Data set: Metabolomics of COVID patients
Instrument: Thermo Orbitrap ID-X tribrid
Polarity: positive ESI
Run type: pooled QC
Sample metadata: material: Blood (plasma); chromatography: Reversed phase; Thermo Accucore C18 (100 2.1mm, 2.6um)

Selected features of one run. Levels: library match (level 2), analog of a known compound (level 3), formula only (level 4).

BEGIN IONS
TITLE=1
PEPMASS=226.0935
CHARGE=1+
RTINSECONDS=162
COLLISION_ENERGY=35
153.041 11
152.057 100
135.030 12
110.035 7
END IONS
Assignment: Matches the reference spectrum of Acyclovir. Formula C8H11N5O3, ion [M+H]+, structure n1(COCCO)cnc2c(=O)nc(N)[nH]c21. No standard was run, so an isomer is possible. Class: Organoheterocyclic compounds / Imidazopyrimidines.
Annotated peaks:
  m/z 110.035 C4H4N3O+
  m/z 135.030 C5H3N4O+ (loss of C3H9NO2)
  m/z 152.057 C5H6N5O+ protonated guanine
  m/z 153.041 C5H5N4O2+ (loss of C3H7NO)

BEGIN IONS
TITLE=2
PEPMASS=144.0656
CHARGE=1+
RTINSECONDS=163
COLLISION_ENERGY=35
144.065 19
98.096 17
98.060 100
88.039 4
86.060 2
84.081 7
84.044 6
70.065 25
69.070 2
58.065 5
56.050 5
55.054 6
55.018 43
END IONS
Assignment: Ion formula C6H10NO3+; adduct and structure open.
Annotated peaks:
  m/z 55.018 C3H3O+ (loss of C3H7NO2)
  m/z 55.054 C4H7+ (loss of C2H3NO3)
  m/z 56.050 C3H6N+ (loss of C3H4O3)
  m/z 58.065 C3H8N+ (loss of C3H2O3)
  m/z 70.065 C4H8N+ (loss of C2H2O3)
  m/z 84.044 C4H6NO+ (loss of C2H4O2)
  m/z 88.039 C3H6NO2+ (loss of C3H4O)
  m/z 98.060 C5H8NO+ (loss of CH2O2)
  m/z 144.065 C6H10NO3+ precursor

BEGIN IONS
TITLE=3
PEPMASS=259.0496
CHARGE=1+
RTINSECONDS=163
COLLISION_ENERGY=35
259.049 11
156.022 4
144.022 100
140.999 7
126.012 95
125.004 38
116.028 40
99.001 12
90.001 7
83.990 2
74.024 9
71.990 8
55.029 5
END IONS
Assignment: Likely formula C8H10N4O4S ([M+H]+, ion C8H11N4O4S+).
Annotated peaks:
  m/z 55.029 C2H3N2+
  m/z 71.990 C2H2NS+
  m/z 74.024 C2H4NO2+
  m/z 90.001 C2H4NOS+
  m/z 99.001 C3H3N2S+
  m/z 116.028 C3H6N3S+
  m/z 125.004 C4H3N3S+•
  m/z 126.012 C4H4N3S+
  m/z 144.022 C4H6N3OS+
  m/z 259.049 C8H11N4O4S+ precursor
Chance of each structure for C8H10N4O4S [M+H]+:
  0.20 CON=C(C(=O)NCC(=O)O)c1csc(N)n1 (in silico)
  0.04 Nc1nc(C(C=O)=NOCC(N)C(=O)O)cs1
  0.76 other

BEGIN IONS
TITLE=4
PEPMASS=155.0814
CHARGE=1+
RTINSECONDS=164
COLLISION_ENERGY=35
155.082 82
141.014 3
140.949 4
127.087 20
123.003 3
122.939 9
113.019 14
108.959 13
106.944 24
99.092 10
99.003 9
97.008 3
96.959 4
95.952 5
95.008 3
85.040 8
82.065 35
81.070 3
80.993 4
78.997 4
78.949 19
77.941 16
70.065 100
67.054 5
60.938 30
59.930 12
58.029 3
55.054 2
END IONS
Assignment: Ion formula C7H11N2O2+; adduct and structure open. Likely class: Carboxylic acids and derivatives.
Annotated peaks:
  m/z 67.054 C5H7+ (loss of C2H4N2O2)
  m/z 70.065 C4H8N+ (loss of C3H3NO2)
  m/z 82.065 C5H8N+ (loss of C2H3NO2)
  m/z 85.040 C3H5N2O+ (loss of C4H6O)
  m/z 99.092 C5H11N2+ (loss of C2O2)
  m/z 127.087 C6H11N2O+ (loss of CO)
  m/z 155.082 C7H11N2O2+ precursor
Chance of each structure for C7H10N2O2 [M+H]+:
  0.30 Cyclo-prolylglycine, O=C1NCC(=O)N2CCCC12
  0.05 3-propylidenepiperazine-2,5-dione, CCC=C1NC(=O)CNC1=O
  0.04 3-prop-2-enylpiperazine-2,5-dione, C=CCC1NC(=O)CNC1=O
  0.61 other

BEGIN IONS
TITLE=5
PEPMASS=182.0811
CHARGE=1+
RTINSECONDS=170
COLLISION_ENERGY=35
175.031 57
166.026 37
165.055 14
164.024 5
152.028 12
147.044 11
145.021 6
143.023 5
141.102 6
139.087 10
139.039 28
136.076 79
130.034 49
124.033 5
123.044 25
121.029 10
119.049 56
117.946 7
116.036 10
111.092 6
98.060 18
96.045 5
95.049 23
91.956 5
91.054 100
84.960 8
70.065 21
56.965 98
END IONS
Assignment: Ion formula C9H12NO3+; adduct and structure open. Likely class: Carboxylic acids and derivatives.
Annotated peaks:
  m/z 70.065 C4H8N+
  m/z 91.054 C7H7+ (loss of C2H5NO3)
  m/z 95.049 C6H7O+ (loss of C3H5NO2)
  m/z 96.045 C5H6NO+ (loss of C4H6O2)
  m/z 98.060 C5H8NO+ (loss of C4H4O2)
  m/z 119.049 C8H7O+ (loss of CH5NO2)
  m/z 121.029 C7H5O2+ (loss of C2H7NO)
  m/z 123.044 C7H7O2+ (loss of C2H5NO)
  m/z 136.076 C8H10NO+ (loss of CH2O2)
  m/z 139.039 C7H7O3+ (loss of C2H5N)
  m/z 147.044 C9H7O2+ (loss of H2O + NH3)
  m/z 165.055 C9H9O3+ (loss of NH3)
Chance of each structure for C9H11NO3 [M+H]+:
  0.26 Tyrosine, NC(Cc1ccc(O)cc1)C(=O)O
  0.04 3-Hydroxyphenylalanine, NC(Cc1cccc(O)c1)C(=O)O
  0.04 o-Tyrosine, NC(Cc1ccccc1O)C(=O)O
  0.66 other

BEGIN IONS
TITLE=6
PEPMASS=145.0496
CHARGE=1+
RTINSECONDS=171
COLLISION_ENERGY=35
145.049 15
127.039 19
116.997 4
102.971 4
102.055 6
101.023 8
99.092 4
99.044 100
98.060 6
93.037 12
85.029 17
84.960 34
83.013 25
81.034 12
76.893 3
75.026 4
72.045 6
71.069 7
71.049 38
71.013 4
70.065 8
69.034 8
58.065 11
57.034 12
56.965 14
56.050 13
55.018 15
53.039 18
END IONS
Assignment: Ion formula C6H9O4+; adduct and structure open. May be an in-source fragment.
Annotated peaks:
  m/z 53.039 C4H5+ (loss of C2H4O4)
  m/z 55.018 C3H3O+ (loss of C3H6O3)
  m/z 57.034 C3H5O+ (loss of C3H4O3)
  m/z 69.034 C4H5O+ (loss of C2H4O3)
  m/z 71.013 C3H3O2+ (loss of C3H6O2)
  m/z 71.049 C4H7O+ (loss of C2H2O3)
  m/z 81.034 C5H5O+ (loss of CH2O2 + H2O)
  m/z 83.013 C4H3O2+ (loss of C2H6O2)
  m/z 85.029 C4H5O2+ (loss of C2H4O2)
  m/z 99.044 C5H7O2+ (loss of CH2O2)
  m/z 101.023 C4H5O3+ (loss of C2H4O)
  m/z 127.039 C6H7O3+ (loss of H2O)
  m/z 145.049 C6H9O4+ precursor

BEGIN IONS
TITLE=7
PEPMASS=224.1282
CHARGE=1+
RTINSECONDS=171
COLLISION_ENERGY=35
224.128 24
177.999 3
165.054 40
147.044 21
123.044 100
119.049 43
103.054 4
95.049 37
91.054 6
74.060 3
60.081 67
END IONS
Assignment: Ion formula C12H18NO3+; adduct and structure open.
Annotated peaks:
  m/z 60.081 C3H10N+
  m/z 91.054 C7H7+
  m/z 95.049 C6H7O+
  m/z 103.054 C8H7+
  m/z 119.049 C8H7O+
  m/z 123.044 C7H7O2+
  m/z 147.044 C9H7O2+ (loss of C3H11NO)
  m/z 165.054 C9H9O3+ (loss of C3H9N)
  m/z 224.128 C12H18NO3+ precursor

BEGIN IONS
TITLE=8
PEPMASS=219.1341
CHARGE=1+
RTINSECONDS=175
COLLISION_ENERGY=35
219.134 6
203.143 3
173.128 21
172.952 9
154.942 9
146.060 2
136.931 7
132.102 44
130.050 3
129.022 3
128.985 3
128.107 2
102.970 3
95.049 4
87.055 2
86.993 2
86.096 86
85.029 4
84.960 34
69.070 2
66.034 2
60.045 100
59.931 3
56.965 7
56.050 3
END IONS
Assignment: Level 3: C9H18N2O4 | [M+H]+ | Serylleucine or isomer | C(=O)(NC(CC(C)C)C(=O)O)C(N)CO. Class: Carboxylic acids and derivatives.
Annotated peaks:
  m/z 60.045 C2H6NO+
  m/z 86.096 C5H12N+
  m/z 87.055 C3H7N2O+
  m/z 128.107 C7H14NO+ (loss of C2H5NO3)
  m/z 132.102 C6H14NO2+ (loss of C3H5NO2)
  m/z 173.128 C8H17N2O2+ (loss of CH2O2)
  m/z 219.134 C9H19N2O4+ precursor

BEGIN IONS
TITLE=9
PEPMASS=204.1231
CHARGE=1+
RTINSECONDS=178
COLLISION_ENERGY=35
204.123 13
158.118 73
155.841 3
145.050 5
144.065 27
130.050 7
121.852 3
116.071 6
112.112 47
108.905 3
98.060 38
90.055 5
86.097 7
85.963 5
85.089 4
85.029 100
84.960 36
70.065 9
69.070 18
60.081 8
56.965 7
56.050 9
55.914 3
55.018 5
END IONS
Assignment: Ion formula C9H18NO4+; adduct and structure open.
Annotated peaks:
  m/z 55.018 C3H3O+
  m/z 56.050 C3H6N+
  m/z 60.081 C3H10N+
  m/z 69.070 C5H9+
  m/z 70.065 C4H8N+
  m/z 85.029 C4H5O2+
  m/z 86.097 C5H12N+
  m/z 90.055 C3H8NO2+
  m/z 98.060 C5H8NO+
  m/z 112.112 C7H14N+ (loss of C2H4O4)
  m/z 116.071 C5H10NO2+ (loss of C4H8O2)
  m/z 130.050 C5H8NO3+ (loss of C4H10O)
  m/z 144.065 C6H10NO3+ (loss of C3H8O)
  m/z 145.050 C6H9O4+ (loss of C3H9N)
  m/z 158.118 C8H16NO2+ (loss of CH2O2)
  m/z 204.123 C9H18NO4+ precursor

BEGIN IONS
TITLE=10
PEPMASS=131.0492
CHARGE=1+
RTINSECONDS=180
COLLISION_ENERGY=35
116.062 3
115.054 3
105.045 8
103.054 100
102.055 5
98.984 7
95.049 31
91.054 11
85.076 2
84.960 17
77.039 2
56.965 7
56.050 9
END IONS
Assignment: Ion formula C9H7O+; adduct and structure open.
Annotated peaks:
  m/z 103.054 C8H7+ (loss of CO)

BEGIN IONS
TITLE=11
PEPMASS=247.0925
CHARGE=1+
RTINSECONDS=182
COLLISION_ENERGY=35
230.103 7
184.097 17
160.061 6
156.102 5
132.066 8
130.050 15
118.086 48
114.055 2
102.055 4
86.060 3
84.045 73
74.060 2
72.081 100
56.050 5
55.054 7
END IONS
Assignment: Likely formula C9H14N2O6 ([M+H]+, ion C9H15N2O6+). Likely class: Carboxylic acids and derivatives.
Annotated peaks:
  m/z 55.054 C4H7+
  m/z 56.050 C3H6N+
  m/z 72.081 C4H10N+
  m/z 84.045 C4H6NO+
  m/z 118.086 C5H12NO2+
  m/z 130.050 C5H8NO3+
  m/z 132.066 C5H10NO3+
  m/z 156.102 C8H14NO2+ (loss of CHNO4)
  m/z 160.061 C6H10NO4+ (loss of C3H5NO2)

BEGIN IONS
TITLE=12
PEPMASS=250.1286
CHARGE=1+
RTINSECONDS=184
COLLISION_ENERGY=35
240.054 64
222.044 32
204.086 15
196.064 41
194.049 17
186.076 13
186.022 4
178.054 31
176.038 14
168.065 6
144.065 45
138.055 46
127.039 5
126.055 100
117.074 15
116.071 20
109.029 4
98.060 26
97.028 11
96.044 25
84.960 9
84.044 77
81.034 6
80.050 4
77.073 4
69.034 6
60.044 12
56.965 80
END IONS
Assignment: Likely formula C10H19NO6 ([M+H]+, ion C10H20NO6+).
Annotated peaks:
  m/z 60.044 C2H6NO+
  m/z 69.034 C4H5O+
  m/z 80.050 C5H6N+
  m/z 81.034 C5H5O+
  m/z 84.044 C4H6NO+
  m/z 96.044 C5H6NO+
  m/z 97.028 C5H5O2+
  m/z 98.060 C5H8NO+
  m/z 109.029 C6H5O2+
  m/z 116.071 C5H10NO2+
  m/z 126.055 C6H8NO2+
  m/z 127.039 C6H7O3+
  m/z 138.055 C7H8NO2+
  m/z 144.065 C6H10NO3+
  m/z 168.065 C8H10NO3+ (loss of C2H10O3)
  m/z 186.076 C8H12NO4+ (loss of C2H8O2)
  m/z 204.086 C8H14NO5+ (loss of C2H6O)
Chance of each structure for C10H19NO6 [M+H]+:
  0.49 CCOC1OC(CO)C(O)C(O)C1NC(C)=O
  0.51 other

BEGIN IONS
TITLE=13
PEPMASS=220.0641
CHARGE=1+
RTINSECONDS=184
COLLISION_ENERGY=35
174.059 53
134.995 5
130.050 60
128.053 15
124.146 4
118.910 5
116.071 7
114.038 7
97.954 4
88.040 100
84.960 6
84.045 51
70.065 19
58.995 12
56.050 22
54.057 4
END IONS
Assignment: Likely formula C8H13NO4S ([M+H]+, ion C8H14NO4S+). Likely class: Carboxylic acids and derivatives.
Annotated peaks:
  m/z 56.050 C3H6N+
  m/z 58.995 C2H3S+
  m/z 70.065 C4H8N+
  m/z 84.045 C4H6NO+
  m/z 88.040 C3H6NO2+
  m/z 114.038 C5H8NS+
  m/z 116.071 C5H10NO2+
  m/z 128.053 C6H10NS+ (loss of C2H4O4)
  m/z 130.050 C5H8NO3+ (loss of C3H6OS)
  m/z 174.059 C7H12NO2S+ (loss of CH2O2)
Chance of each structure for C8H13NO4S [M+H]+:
  0.12 N-acetylalliin, C=CCS(=O)CC(NC(C)=O)C(=O)O
  0.88 other

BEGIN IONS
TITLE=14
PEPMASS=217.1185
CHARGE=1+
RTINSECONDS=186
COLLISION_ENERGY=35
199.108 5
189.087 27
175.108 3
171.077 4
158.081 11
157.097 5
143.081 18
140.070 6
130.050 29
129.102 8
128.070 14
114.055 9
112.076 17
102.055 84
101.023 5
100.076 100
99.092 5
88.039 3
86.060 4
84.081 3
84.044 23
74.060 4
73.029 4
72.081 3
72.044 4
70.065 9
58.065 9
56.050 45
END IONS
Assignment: Likely formula C9H16N2O4 ([M+H]+, ion C9H17N2O4+).
Annotated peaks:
  m/z 56.050 C3H6N+
  m/z 58.065 C3H8N+
  m/z 70.065 C4H8N+
  m/z 73.029 C3H5O2+
  m/z 84.044 C4H6NO+
  m/z 99.092 C5H11N2+
  m/z 100.076 C5H10NO+
  m/z 101.023 C4H5O3+
  m/z 102.055 C4H8NO2+
  m/z 112.076 C6H10NO+
  m/z 114.055 C5H8NO2+
  m/z 128.070 C6H10NO2+ (loss of C3H7NO2)
  m/z 129.102 C6H13N2O+ (loss of C3H4O3)
  m/z 130.050 C5H8NO3+ (loss of C4H9NO)
  m/z 140.070 C7H10NO2+ (loss of C2H7NO2)
  m/z 143.081 C6H11N2O2+ (loss of C3H6O2)
  m/z 157.097 C7H13N2O2+ (loss of C2H4O2)
  m/z 158.081 C7H12NO3+ (loss of C2H5NO)
  m/z 189.087 C7H13N2O4+ (loss of C2H4)
  m/z 199.108 C9H15N2O3+ (loss of H2O)

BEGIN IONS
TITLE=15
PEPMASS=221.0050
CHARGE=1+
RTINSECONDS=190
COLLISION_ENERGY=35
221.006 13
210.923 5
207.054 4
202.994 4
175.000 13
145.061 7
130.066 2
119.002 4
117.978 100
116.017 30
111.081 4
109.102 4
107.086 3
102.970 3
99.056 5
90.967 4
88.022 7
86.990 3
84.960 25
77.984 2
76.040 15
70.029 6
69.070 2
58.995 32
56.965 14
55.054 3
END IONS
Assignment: Likely formula C6H8N2O3S2 ([M+H]+, ion C6H9N2O3S2+).
Annotated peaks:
  m/z 58.995 C2H3S+
  m/z 70.029 C3H4NO+
  m/z 76.040 C2H6NO2+
  m/z 88.022 C3H6NS+
  m/z 99.056 C4H7N2O+
  m/z 116.017 C4H6NOS+
  m/z 117.978 C3H4NS2+
  m/z 145.061 C5H9N2O3+ (loss of CS2)
  m/z 175.000 C5H7N2OS2+ (loss of CH2O2)
  m/z 202.994 C6H7N2O2S2+ (loss of H2O)
  m/z 221.006 C6H9N2O3S2+ precursor
Chance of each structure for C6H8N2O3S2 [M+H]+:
  0.19 O=C(O)CNC(=O)C1CSC(=S)N1
  0.81 other

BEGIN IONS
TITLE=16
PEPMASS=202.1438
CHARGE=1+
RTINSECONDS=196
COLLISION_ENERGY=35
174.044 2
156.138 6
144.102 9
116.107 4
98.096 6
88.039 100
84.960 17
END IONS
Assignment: Likely formula C10H19NO3 ([M+H]+, ion C10H20NO3+).
Annotated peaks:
  m/z 88.039 C3H6NO2+
  m/z 98.096 C6H12N+
  m/z 144.102 C7H14NO2+ (loss of C3H6O)
  m/z 156.138 C9H18NO+ (loss of CH2O2)
Chance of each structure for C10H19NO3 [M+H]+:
  0.21 CC(=O)CCNC(CC(C)C)C(=O)O (in silico)
  0.79 other

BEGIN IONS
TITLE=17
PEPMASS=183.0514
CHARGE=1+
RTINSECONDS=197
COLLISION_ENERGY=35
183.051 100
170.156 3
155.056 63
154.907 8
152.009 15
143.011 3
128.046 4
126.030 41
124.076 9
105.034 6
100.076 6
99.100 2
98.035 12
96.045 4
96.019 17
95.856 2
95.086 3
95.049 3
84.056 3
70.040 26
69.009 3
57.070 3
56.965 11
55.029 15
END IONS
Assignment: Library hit: 1-methyluric acid; C6H6N4O3; [M+H]+; c12[nH]c(=O)[nH]c1c(=O)n(C)c(=O)[nH]2.
Annotated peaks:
  m/z 55.029 C2H3N2+
  m/z 69.009 C2HN2O+
  m/z 84.056 C3H6N3+ (loss of C3HNO3)
  m/z 96.019 C3H2N3O+ (loss of C3H5NO2)
  m/z 98.035 C3H4N3O+ (loss of C3H3NO2)
  m/z 126.030 C4H4N3O2+ (loss of C2H3NO)
  m/z 128.046 C4H6N3O2+ (loss of C2HNO)
  m/z 155.056 C5H7N4O2+ (loss of CO)
  m/z 183.051 C6H7N4O3+ precursor

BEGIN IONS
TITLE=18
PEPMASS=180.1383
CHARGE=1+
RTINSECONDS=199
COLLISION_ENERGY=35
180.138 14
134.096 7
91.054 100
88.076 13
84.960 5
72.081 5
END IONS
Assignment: Ion formula C11H18NO+; adduct and structure open. Likely class: Benzene and substituted derivatives.
Annotated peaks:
  m/z 72.081 C4H10N+
  m/z 88.076 C4H10NO+ (loss of C7H8)
  m/z 91.054 C7H7+ (loss of C4H11NO)
  m/z 134.096 C9H12N+ (loss of C2H6O)
  m/z 180.138 C11H18NO+ precursor

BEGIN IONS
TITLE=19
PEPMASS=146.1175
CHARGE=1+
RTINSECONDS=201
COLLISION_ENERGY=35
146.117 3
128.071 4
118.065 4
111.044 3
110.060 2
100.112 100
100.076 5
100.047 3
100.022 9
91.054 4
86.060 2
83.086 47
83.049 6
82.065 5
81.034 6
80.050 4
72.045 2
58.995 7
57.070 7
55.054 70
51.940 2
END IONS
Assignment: Ion formula C7H16NO2+; adduct and structure open.
Annotated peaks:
  m/z 55.054 C4H7+ (loss of C3H9NO2)
  m/z 57.070 C4H9+ (loss of C3H7NO2)
  m/z 80.050 C5H6N+ (loss of C2H10O2)
  m/z 82.065 C5H8N+ (loss of C2H8O2)
  m/z 83.049 C5H7O+ (loss of C2H9NO)
  m/z 83.086 C6H11+ (loss of CH5NO2)
  m/z 100.076 C5H10NO+ (loss of C2H6O)
  m/z 100.112 C6H14N+ (loss of CH2O2)
  m/z 146.117 C7H16NO2+ precursor

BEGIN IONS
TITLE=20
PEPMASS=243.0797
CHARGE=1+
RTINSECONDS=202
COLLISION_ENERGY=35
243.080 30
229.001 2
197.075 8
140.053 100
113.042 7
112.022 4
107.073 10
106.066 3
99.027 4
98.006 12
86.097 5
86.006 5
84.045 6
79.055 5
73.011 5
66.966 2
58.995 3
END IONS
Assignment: Tentative composition C10H15N2O3S+.
Annotated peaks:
  m/z 73.011 C3H5S+
  m/z 79.055 C6H7+
  m/z 84.045 C4H6NO+
  m/z 86.006 C3H4NS+
  m/z 86.097 C5H12N+
  m/z 98.006 C4H4NS+
  m/z 107.073 C7H9N+•
  m/z 112.022 C5H6NS+
  m/z 113.042 C6H9S+
  m/z 140.053 C7H10NS+
  m/z 197.075 C9H13N2OS+ (loss of CH2O2)
  m/z 243.080 C10H15N2O3S+ precursor

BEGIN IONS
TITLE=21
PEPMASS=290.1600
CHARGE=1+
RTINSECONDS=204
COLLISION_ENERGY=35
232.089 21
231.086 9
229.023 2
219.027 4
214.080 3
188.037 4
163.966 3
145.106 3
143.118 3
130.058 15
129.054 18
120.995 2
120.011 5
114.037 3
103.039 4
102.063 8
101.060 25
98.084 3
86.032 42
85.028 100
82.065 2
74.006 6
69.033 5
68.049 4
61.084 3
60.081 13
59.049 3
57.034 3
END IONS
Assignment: Fragments are those of a acylcarnitine. Mass fits CAR 6:1;O2, C13H23NO6, as [M+H]+. Only the carbons, unsaturation and extra oxygens of the chain are known.
Annotated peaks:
  m/z 60.081 C3H10N+
  m/z 69.033 C4H5O+
  m/z 85.028 C4H5O2+
  m/z 101.060 C5H9O2+
  m/z 103.039 C4H7O3+
  m/z 129.054 C6H9O3+
  m/z 231.086 C10H15O6+ (loss of C3H9N)

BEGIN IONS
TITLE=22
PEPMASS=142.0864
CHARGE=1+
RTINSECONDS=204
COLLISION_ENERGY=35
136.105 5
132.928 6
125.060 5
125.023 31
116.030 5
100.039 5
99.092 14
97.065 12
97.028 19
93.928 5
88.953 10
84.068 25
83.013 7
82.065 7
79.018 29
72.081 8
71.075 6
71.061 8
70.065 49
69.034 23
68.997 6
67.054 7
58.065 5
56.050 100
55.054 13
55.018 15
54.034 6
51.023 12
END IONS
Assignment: Ion formula C7H12NO2+; adduct and structure open.
Annotated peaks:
  m/z 51.023 C4H3+ (loss of C3H9NO2)
  m/z 54.034 C3H4N+ (loss of C4H8O2)
  m/z 55.018 C3H3O+ (loss of C4H9NO)
  m/z 55.054 C4H7+ (loss of C3H5NO2)
  m/z 56.050 C3H6N+ (loss of C4H6O2)
  m/z 58.065 C3H8N+ (loss of C4H4O2)
  m/z 67.054 C5H7+ (loss of C2H5NO2)
  m/z 68.997 C3HO2+ (loss of C4H11N)
  m/z 69.034 C4H5O+ (loss of C3H7NO)
  m/z 70.065 C4H8N+ (loss of C3H4O2)
  m/z 72.081 C4H10N+ (loss of C3H2O2)
  m/z 79.018 C5H3O+ (loss of C2H9NO)
  m/z 82.065 C5H8N+ (loss of C2H4O2)
  m/z 83.013 C4H3O2+ (loss of C3H9N)
  m/z 97.028 C5H5O2+ (loss of C2H7N)
  m/z 97.065 C6H9O+ (loss of CH3NO)
  m/z 100.039 C4H6NO2+ (loss of C3H6)
  m/z 125.060 C7H9O2+ (loss of NH3)
